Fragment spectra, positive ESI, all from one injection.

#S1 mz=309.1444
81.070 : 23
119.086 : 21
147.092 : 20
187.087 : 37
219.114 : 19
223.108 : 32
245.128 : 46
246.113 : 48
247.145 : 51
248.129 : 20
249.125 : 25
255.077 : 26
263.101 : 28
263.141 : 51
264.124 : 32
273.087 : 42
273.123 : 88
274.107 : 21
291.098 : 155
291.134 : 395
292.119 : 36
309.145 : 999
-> The ion is C15H21N2O5+. Retention time: 2.4 min.

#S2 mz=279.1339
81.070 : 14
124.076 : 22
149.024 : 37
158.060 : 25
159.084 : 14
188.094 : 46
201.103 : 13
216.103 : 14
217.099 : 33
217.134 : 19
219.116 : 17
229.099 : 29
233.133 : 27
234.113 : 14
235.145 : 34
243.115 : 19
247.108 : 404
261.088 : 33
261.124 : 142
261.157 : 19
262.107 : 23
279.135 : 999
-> The ion is C14H19N2O4+. Retention time: 2.5 min.

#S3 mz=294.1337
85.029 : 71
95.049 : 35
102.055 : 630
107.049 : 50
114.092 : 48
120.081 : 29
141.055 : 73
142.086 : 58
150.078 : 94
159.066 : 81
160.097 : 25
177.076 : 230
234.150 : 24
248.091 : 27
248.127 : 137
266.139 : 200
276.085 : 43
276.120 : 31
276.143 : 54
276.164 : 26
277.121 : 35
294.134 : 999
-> The ion is C15H20NO5+. Retention time: 2.6 min.

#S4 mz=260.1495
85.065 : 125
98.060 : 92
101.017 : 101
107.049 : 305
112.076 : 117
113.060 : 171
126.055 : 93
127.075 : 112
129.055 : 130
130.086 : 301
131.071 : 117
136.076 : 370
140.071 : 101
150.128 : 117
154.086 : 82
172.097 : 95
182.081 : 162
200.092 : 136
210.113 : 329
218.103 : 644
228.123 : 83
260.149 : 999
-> Likely formula C12H21NO5 ([M+H]+, ion C12H22NO5+). Retention time: 2.5 min.
Ranked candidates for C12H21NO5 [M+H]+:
Celgosivir, CCCC(=O)OC1CN2CCC(O)C2C(O)C1O 0.29
C=CCOC(=O)CCNC(=O)C(O)C(C)(C)CO (in silico) 0.03
other 0.68

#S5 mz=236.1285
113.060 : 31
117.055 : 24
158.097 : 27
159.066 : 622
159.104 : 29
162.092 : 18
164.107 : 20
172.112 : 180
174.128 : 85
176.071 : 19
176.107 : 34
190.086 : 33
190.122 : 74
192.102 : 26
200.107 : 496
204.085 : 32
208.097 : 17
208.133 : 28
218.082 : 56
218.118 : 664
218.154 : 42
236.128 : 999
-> Peaks explained: 218.118 C13H16NO2+, 200.107 C13H14NO+, 172.112 C12H14N+. The ion is C13H18NO3+. Retention time: 2.4 min.

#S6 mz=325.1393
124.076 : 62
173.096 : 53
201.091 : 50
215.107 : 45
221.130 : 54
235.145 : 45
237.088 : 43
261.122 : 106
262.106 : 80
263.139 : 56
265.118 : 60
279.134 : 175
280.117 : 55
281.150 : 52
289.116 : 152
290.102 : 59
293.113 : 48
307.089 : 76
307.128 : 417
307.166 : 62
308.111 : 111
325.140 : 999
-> The ion is C15H21N2O6+. Retention time: 2.4 min.

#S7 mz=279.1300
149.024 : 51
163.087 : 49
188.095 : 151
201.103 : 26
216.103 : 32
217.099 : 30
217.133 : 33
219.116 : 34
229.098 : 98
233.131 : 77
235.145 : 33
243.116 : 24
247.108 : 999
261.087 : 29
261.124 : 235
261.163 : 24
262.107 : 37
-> No annotation. Retention time: 2.6 min.

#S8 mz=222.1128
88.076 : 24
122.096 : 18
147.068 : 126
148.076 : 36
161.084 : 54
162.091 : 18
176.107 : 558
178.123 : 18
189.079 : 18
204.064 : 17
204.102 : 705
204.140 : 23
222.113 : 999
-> The ion is C12H16NO3+. Retention time: 2.5 min.

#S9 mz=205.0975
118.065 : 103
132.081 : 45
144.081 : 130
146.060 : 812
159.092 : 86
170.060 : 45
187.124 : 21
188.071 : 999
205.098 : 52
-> Neutral losses: H3N (ammonia) to 188.071. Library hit: Tryptophan; C11H12N2O2; [M+H]+; C(N)(Cc1c[nH]c2ccccc12)C(=O)O. The isomer O=C(O)CNCc1c[nH]c2ccccc12 fits about as well. Belongs to Indoles and derivatives. Retention time: 2.6 min.

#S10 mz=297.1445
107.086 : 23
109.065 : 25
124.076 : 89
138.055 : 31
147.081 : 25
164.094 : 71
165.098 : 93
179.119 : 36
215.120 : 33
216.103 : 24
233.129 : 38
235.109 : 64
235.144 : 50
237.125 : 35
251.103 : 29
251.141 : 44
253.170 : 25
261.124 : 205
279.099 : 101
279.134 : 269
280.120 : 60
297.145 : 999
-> Fragment formulas: 279.134 C14H19N2O4+, 261.124 C14H17N2O3+, 124.076 C7H10NO+. The ion is C14H21N2O5+. Retention time: 2.4 min.

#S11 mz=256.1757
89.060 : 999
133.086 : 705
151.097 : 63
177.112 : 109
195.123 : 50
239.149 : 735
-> C10H22O6, seen as [M+NH4]+; assigned to pentaethylene glycol, OCCOCCOCCOCCOCCO. Likely class: Organooxygen compounds. Retention time: 2.4 min.
Ranked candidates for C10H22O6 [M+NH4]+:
pentaethylene glycol, OCCOCCOCCOCCOCCO 0.91
other 0.09

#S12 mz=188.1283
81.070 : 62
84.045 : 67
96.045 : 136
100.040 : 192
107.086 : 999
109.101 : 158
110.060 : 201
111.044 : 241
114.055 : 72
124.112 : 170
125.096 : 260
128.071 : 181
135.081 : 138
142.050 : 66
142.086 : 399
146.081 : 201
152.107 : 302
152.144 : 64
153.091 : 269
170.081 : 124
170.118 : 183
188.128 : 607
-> The ion is C9H18NO3+. Retention time: 2.5 min.

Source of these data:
Source given for the study: environmental samples
MS platform: Q Exactive
Extract: solid-phase extraction (PPL)
Material: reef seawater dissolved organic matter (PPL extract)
Setting: coral reef, Moorea
Study: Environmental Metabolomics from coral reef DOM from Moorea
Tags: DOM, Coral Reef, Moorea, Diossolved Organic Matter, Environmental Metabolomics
